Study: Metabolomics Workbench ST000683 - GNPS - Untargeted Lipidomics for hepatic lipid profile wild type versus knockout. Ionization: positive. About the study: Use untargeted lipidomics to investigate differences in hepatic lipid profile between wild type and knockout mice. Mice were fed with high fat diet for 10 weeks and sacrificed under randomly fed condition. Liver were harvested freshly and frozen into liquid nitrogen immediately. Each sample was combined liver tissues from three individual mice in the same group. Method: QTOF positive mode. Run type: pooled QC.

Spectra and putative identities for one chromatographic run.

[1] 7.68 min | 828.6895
DOMINANT, over 60%: 666.6386 [C42H84NO4+] | MAJOR, 25 to 60%: 648.6322 [C42H82NO3+] | MINOR, 5 to 25%: 184.0726 [C9H12O4+•]	630.6123	768.5295	770.5879	810.6705	821.6531 | TRACE, up to 5%: 762.5758	822.6458
Assignment: [M+H-H2O]+ of HexCer 42:0;O4, C48H95NO10.

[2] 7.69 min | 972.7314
DOMINANT, over 60%: 954.7264 [C54H100NO12+ loss of H2O]	972.7369 [precursor] | MAJOR, 25 to 60%: 630.6193 [C42H80NO2+] | MINOR, 5 to 25%: 264.2669 [C18H34N+]	612.6116	648.6272	798.6374 | TRACE, up to 5%: 792.6647	792.6865	799.6660
Assignment: C54H101NO13, [M+H]+: Hex2Cer 18:1;O2/24:1 or an isomer (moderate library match). Double-bond positions are not determined.

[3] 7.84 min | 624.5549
DOMINANT, over 60%: 589.5172 [C38H69O4+ loss of H2O + NH3] | MAJOR, 25 to 60%: 624.5547 [precursor] | MINOR, 5 to 25%: 325.2735 [C20H37O3+]	327.2894 [C20H39O3+]	337.2738 [C21H37O3+]	339.2902 [C21H39O3+] | TRACE, up to 5%: 607.5350
Assignment: Likely formula C38H70O5 ([M+NH4]+, ion C38H74NO5+).

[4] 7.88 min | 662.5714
DOMINANT, over 60%: 627.5342 [C41H71O4+ loss of H2O + NH3] | MAJOR, 25 to 60%: 645.5466 [C41H73O5+ loss of NH3]	662.5735 [precursor] | MINOR, 5 to 25%: 289.2530 [C20H33O+]	337.2717 [C21H37O3+]	339.2902 [C21H39O3+]	363.2863 | TRACE, up to 5%: 313.2737 [C19H37O3+]	365.3019	389.3043
Assignment: Level 3: DG 18:1_20:3 | C41H72O5 | [M+NH4]+.

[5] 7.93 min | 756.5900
DOMINANT, over 60%: 756.5867 [precursor] | MAJOR, 25 to 60%: 337.2736 [C21H37O3+] | MINOR, 5 to 25%: 420.3248 [C22H47NO4P+]	615.5665 | TRACE, up to 5%: 184.0719 [C9H12O4+•]	322.3403	335.3371	460.2794 [C23H43NO6P+]	483.3549	738.5456
Assignment: The ion is C43H83NO7P+.

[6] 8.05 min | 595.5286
DOMINANT, over 60%: 577.5178 [C37H69O4+ loss of H2O]	577.5707 | MINOR, 5 to 25%: 236.2352	237.2436	313.2747 [C19H37O3+]	317.1068	339.2915	559.5530 | TRACE, up to 5%: 224.2361	577.6053
Assignment: The ion is C37H71O5+. This ion alone may not settle the call.

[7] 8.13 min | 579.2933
DOMINANT, over 60%: 301.1406 [C16H22NaO4+] | MINOR, 5 to 25%: 579.2888 [precursor]
Assignment: The ion is C32H44NaO8+.

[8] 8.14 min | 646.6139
DOMINANT, over 60%: 628.6007 [C42H78NO2+ loss of H2O] | MAJOR, 25 to 60%: 646.6119 [precursor] | MINOR, 5 to 25%: 262.2516 [C18H32N+]	264.2687 [C18H34N+]	610.5930 [C42H76NO+ loss of 2 H2O] | TRACE, up to 5%: 280.2627	282.2784
Assignment: Likely formula C42H79NO3 ([M+H]+, ion C42H80NO3+). Class: Sphingolipids.

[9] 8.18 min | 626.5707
DOMINANT, over 60%: 591.5342 [C38H71O4+ loss of H2O + NH3] | MAJOR, 25 to 60%: 626.5718 [precursor] | MINOR, 5 to 25%: 327.2899 [C20H39O3+]	339.2897 [C21H39O3+]	609.5515 | TRACE, up to 5%: 313.2740	353.3014
Assignment: Likely formula C38H72O5 ([M+NH4]+, ion C38H76NO5+).

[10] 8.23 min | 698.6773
DOMINANT, over 60%: 698.6746 [precursor] | MINOR, 5 to 25%: 59.0639	88.1146	369.3512 [C27H45+]	370.3535	640.6307	663.6076	680.6478 [C47H84O2+•] | TRACE, up to 5%: 663.5572	680.5612
Assignment: [M+NH4]+ of CE 20:0, C47H84O2 (rule-based lipid annotation). Branching and the place of the chain on the backbone are not determined.

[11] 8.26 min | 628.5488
DOMINANT, over 60%: 628.5488 [precursor] | MAJOR, 25 to 60%: 383.3150 [C23H43O4+]	411.3467 [C25H47O4+]	467.4098 [C29H55O4+] | MINOR, 5 to 25%: 355.2841 [C21H39O4+]	439.3810	593.5438 | TRACE, up to 5%: 183.1748	313.2729	495.4387 [C31H59O4+]
Assignment: Lipid: TG 34:0 (C37H70O6, [M+NH4]+). Sum composition; the individual chains are not resolved.

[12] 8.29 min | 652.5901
DOMINANT, over 60%: 617.5527 [C40H73O4+ loss of H2O + NH3] | MAJOR, 25 to 60%: 652.5998 | MINOR, 5 to 25%: 339.2878 [C21H39O3+]	353.3073 [C25H39N+•]	634.6359	635.5828 | TRACE, up to 5%: 279.2697	301.1449	355.3232	634.6076
Assignment: Precursor ion composition C40H78NO5+; no structure assigned.

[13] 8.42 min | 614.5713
DOMINANT, over 60%: 579.5351 [C37H71O4+ loss of H2O + NH3] | MINOR, 5 to 25%: 313.2732 [C19H37O3+]	341.3043 [C21H41O3+]	614.5708 [precursor] | TRACE, up to 5%: 597.5445
Assignment: Best ion formula, uncertain: C37H76NO5+.

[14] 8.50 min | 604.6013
DOMINANT, over 60%: 604.6013 [precursor] | MINOR, 5 to 25%: 236.2366 [C16H30N+]	264.2682 [C18H34N+]	586.5876 | TRACE, up to 5%: 224.2357	250.2535 [C17H32N+]	252.2689 [C17H34N+]	254.2494	282.2823	368.3832
Assignment: The ion is C40H78NO2+.

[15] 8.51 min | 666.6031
DOMINANT, over 60%: 631.5658 [C41H75O4+ loss of H2O + NH3] | MINOR, 5 to 25%: 339.2882 [C21H39O3+]	367.3199 [C23H43O3+] | TRACE, up to 5%: 648.6361	649.5767 [C41H77O5+ loss of NH3]
Assignment: Likely formula C41H76O5 ([M+NH4]+, ion C41H80NO5+).

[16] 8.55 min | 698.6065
DOMINANT, over 60%: 369.3518 [C27H45+]	698.6102 [precursor] | MINOR, 5 to 25%: 295.2239	663.5689 [C45H75O3+ loss of H2O + NH3] | TRACE, up to 5%: 161.1314	243.2117	277.2156
Assignment: Likely formula C45H76O4 ([M+NH4]+, ion C45H80NO4+).

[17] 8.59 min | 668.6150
DOMINANT, over 60%: 633.5794 [C41H77O4+ loss of H2O + NH3] | MINOR, 5 to 25%: 339.2888 [C21H39O3+]	369.3344 [C23H45O3+]	650.6428 | TRACE, up to 5%: 395.3141	409.3267	651.5891 [C41H79O5+ loss of NH3]
Assignment: Likely formula C41H78O5 ([M+NH4]+, ion C41H82NO5+).

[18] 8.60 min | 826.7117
DOMINANT, over 60%: 808.7033 [C49H94NO7+ loss of H2O] | MAJOR, 25 to 60%: 646.6469 [C43H84NO2+] | MINOR, 5 to 25%: 184.0720 [C9H12O4+•]	264.2700 [C18H34N+]	628.6340	664.6562 [C43H86NO3+] | TRACE, up to 5%: 252.2667	766.6182	767.5936	815.7286
Assignment: Likely formula C49H95NO8 ([M+H]+, ion C49H96NO8+).

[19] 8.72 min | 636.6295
DOMINANT, over 60%: 618.6187 [C41H80NO2+ loss of H2O] | MAJOR, 25 to 60%: 264.2681 [C18H34N+] | MINOR, 5 to 25%: 250.2523 [C17H32N+]	282.2784 [C18H36NO+]	600.6077 [C41H78NO+ loss of 2 H2O]	636.6286 [precursor] | TRACE, up to 5%: 252.2679	588.6056
Assignment: Cer 41:1;O2, C41H81NO3, [M+H]+; ceramide by its class-specific fragments. Only the total of carbons and double bonds is known.

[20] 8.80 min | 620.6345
DOMINANT, over 60%: 620.6319 [precursor] | MAJOR, 25 to 60%: 602.6225 [C41H80NO+ loss of H2O] | MINOR, 5 to 25%: 266.2837 [C18H36N+]	354.3707 | TRACE, up to 5%: 265.2684	284.2943 [C18H38NO+]	325.3093	555.2645	618.6600
Assignment: The ion is C41H82NO2+.

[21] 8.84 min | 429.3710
DOMINANT, over 60%: 429.3725 [precursor] | MINOR, 5 to 25%: 165.0911 [C10H13O2+] | TRACE, up to 5%: 137.0947	163.1113 [C11H15O+]	191.1022	205.1218 [C13H17O2+]	219.0809	219.1410	345.2773 [C23H37O2+ loss of C6H12]	411.3471
Assignment: The ion is C29H49O2+.

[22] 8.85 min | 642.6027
DOMINANT, over 60%: 607.5661 [C39H75O4+ loss of H2O + NH3] | MAJOR, 25 to 60%: 341.3045 [C21H41O3+] | MINOR, 5 to 25%: 642.6041 [precursor] | TRACE, up to 5%: 625.5745
Assignment: Fragments are those of a diacylglycerol. Mass fits DG 18:0_18:0, C39H76O5, as [M+NH4]+. The spectrum gives chain length, not branching or attachment site.

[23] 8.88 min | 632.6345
DOMINANT, over 60%: 632.6332 [precursor] | MAJOR, 25 to 60%: 264.2681 [C18H34N+] | MINOR, 5 to 25%: 252.2683 [C17H34N+]	282.2794 [C18H36NO+]	614.6224 [C42H80NO+ loss of H2O] | TRACE, up to 5%: 368.3895	602.6202 [C41H80NO+ loss of CH2O]
Assignment: The ion is C42H82NO2+.

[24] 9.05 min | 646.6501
DOMINANT, over 60%: 646.6473 [precursor] | MAJOR, 25 to 60%: 278.2828 [C19H36N+] | MINOR, 5 to 25%: 264.2680 [C18H34N+]	369.3489	370.3544	628.6354 [C43H82NO+ loss of H2O] | TRACE, up to 5%: 266.2834 [C18H36N+]	292.3001 [C20H38N+]	296.2943 [C19H38NO+]	368.3343
Assignment: The ion is C43H84NO2+. Class: Sphingolipids.

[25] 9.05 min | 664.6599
DOMINANT, over 60%: 646.6489 [C43H84NO2+ loss of H2O] | MAJOR, 25 to 60%: 278.2840 [C19H36N+]	664.6589 [precursor] | MINOR, 5 to 25%: 264.2674 [C18H34N+]	628.6363 [C43H82NO+ loss of 2 H2O] | TRACE, up to 5%: 292.2998	296.2949 [C19H38NO+]	552.3331	608.3919	616.6384
Assignment: Likely formula C43H85NO3 ([M+H]+, ion C43H86NO3+).

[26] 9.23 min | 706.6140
DOMINANT, over 60%: 369.3514 [C27H45+] | MAJOR, 25 to 60%: 671.5752 [C47H75O2+ loss of H2O + NH3]	706.6086 [precursor] | MINOR, 5 to 25%: 303.2317 [C20H31O2+]	367.3358 [C27H43+] | TRACE, up to 5%: 161.1319	688.6083
Assignment: [M+NH4]+ of CE 20:4;O, C47H76O3.

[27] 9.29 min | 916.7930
DOMINANT, over 60%: 881.7592 [C57H101O6+ loss of H2O + NH3] | MAJOR, 25 to 60%: 599.5021 [C39H67O4+]	916.7904 [precursor] | MINOR, 5 to 25%: 601.5161 [C39H69O4+]	603.5297	863.7457 [C57H99O5+ loss of 2 H2O + NH3] | TRACE, up to 5%: 261.2202
Assignment: Best ion formula, uncertain: C57H106NO7+.

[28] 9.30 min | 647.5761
DOMINANT, over 60%: 647.5753 [precursor] | MINOR, 5 to 25%: 279.2325 [C18H31O2+]	369.3507 [C27H45+] | TRACE, up to 5%: 243.2105 [C18H27+]	359.2954 [C24H39O2+]	367.3349 [C27H43+]	371.2939 [C25H39O2+]	385.3097 [C26H41O2+]	439.3628	463.4388
Assignment: The ion is C45H75O2+.

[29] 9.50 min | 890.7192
DOMINANT, over 60%: 591.4988 [C37H67O5+]	617.5132 [C39H69O5+] | MAJOR, 25 to 60%: 575.5026 [C37H67O4+]	577.5172 [C37H69O4+]	593.5120 [C37H69O5+]	873.7531 | MINOR, 5 to 25%: 571.4691 [C37H63O4+]	595.4677	597.4857 [C39H65O4+]	603.5322 [C39H71O4+]
Assignment: Lipid: TG 54:9 (C57H92O6, [M+NH4]+). Sum composition; the individual chains are not resolved.

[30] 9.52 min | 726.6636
DOMINANT, over 60%: 726.6607 [precursor] | MAJOR, 25 to 60%: 481.4292	509.4560 [C32H61O4+] | MINOR, 5 to 25%: 453.3991	467.4103 [C29H55O4+]	537.4864 [C34H65O4+] | TRACE, up to 5%: 439.3810	495.4320	523.4704 [C33H63O4+]	685.4434
Assignment: Lipid: TG 41:0 (C44H84O6, [M+NH4]+). Sum composition; the individual chains are not resolved.

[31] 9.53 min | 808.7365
DOMINANT, over 60%: 577.5167 [C37H69O4+] | MAJOR, 25 to 60%: 88.1122 | MINOR, 5 to 25%: 184.0720 [C9H12O4+•]	521.4553 [C33H61O4+]	523.4781	549.4886 [C35H65O4+]	551.4985	625.5145	749.5007	791.6786
Assignment: The ion is C50H98NO6+.

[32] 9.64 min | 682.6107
DOMINANT, over 60%: 369.3511 [C27H45+] | MAJOR, 25 to 60%: 682.6140 [precursor] | MINOR, 5 to 25%: 297.2408 [C18H33O3+]	665.4566	665.5847 [C45H77O3+ loss of NH3] | TRACE, up to 5%: 279.2318	553.3387	609.3945
Assignment: [M+NH4]+ of CE 18:2;O, C45H76O3.

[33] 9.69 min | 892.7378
DOMINANT, over 60%: 892.7359 [precursor] | MINOR, 5 to 25%: 595.4723 [C39H63O4+]	597.4861 [C39H65O4+]	599.5017 [C39H67O4+]	619.5271 [C39H71O5+]	875.7141 [C57H95O6+ loss of NH3] | TRACE, up to 5%: 571.4678	573.4861 [C37H65O4+]	577.5184 [C37H69O4+]	593.5097
Assignment: [M+NH4]+ of TG 54:8, C57H94O6 (rule-based lipid annotation). Sum composition; the individual chains are not resolved.

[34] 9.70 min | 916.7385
DOMINANT, over 60%: 916.7438 [precursor] | MINOR, 5 to 25%: 571.4683	597.4872 [C39H65O4+]	601.5171 [C39H69O4+]	603.5298	617.5134 [C39H69O5+]	899.7632 | TRACE, up to 5%: 595.4703 [C39H63O4+]	615.4935	881.7586
Assignment: triacylglycerol; TG 56:10; C59H94O6; [M+NH4]+.

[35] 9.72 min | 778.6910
DOMINANT, over 60%: 778.6880 [precursor] | MINOR, 5 to 25%: 479.4099 [C30H55O4+]	481.4235 [C30H57O4+]	505.4228 [C32H57O4+]	519.4396 [C33H59O4+]	561.4855 [C36H65O4+]	575.5032 [C37H67O4+]	743.6165 | TRACE, up to 5%: 493.4247 [C31H57O4+]	521.4550 [C33H61O4+]
Assignment: [M+NH4]+ of TG 45:2, C48H88O6 (rule-based lipid annotation).

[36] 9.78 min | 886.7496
DOMINANT, over 60%: 575.5022 [C37H67O4+]	886.7476 [precursor] | MAJOR, 25 to 60%: 577.5178 [C37H69O4+] | MINOR, 5 to 25%: 869.7225 [C55H97O7+ loss of NH3] | TRACE, up to 5%: 313.2716	573.4885	599.5029	603.5282	613.4846 [C39H65O5+]	851.7068
Assignment: Best ion formula, uncertain: C55H100NO7+.

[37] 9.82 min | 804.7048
DOMINANT, over 60%: 804.7074 [precursor] | MINOR, 5 to 25%: 505.4244 [C32H57O4+]	507.4402 [C32H59O4+]	509.4548 [C32H61O4+]	531.4448	545.4577 [C35H61O4+]	547.4709 [C35H63O4+]	559.4701 [C36H63O4+]	575.4993	603.5336 [C39H71O4+]
Assignment: triacylglycerol; TG 47:3; C50H90O6; [M+NH4]+. Sum composition; the individual chains are not resolved.

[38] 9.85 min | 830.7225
DOMINANT, over 60%: 830.7203 [precursor] | MINOR, 5 to 25%: 533.4544 [C34H61O4+]	535.4697 [C34H63O4+]	559.4672	571.4719 [C37H63O4+]	573.4838	813.6870 | TRACE, up to 5%: 545.4539 [C35H61O4+]	585.4844 [C38H65O4+]	601.5161 [C39H69O4+]
Assignment: The ion is C52H96NO6+.
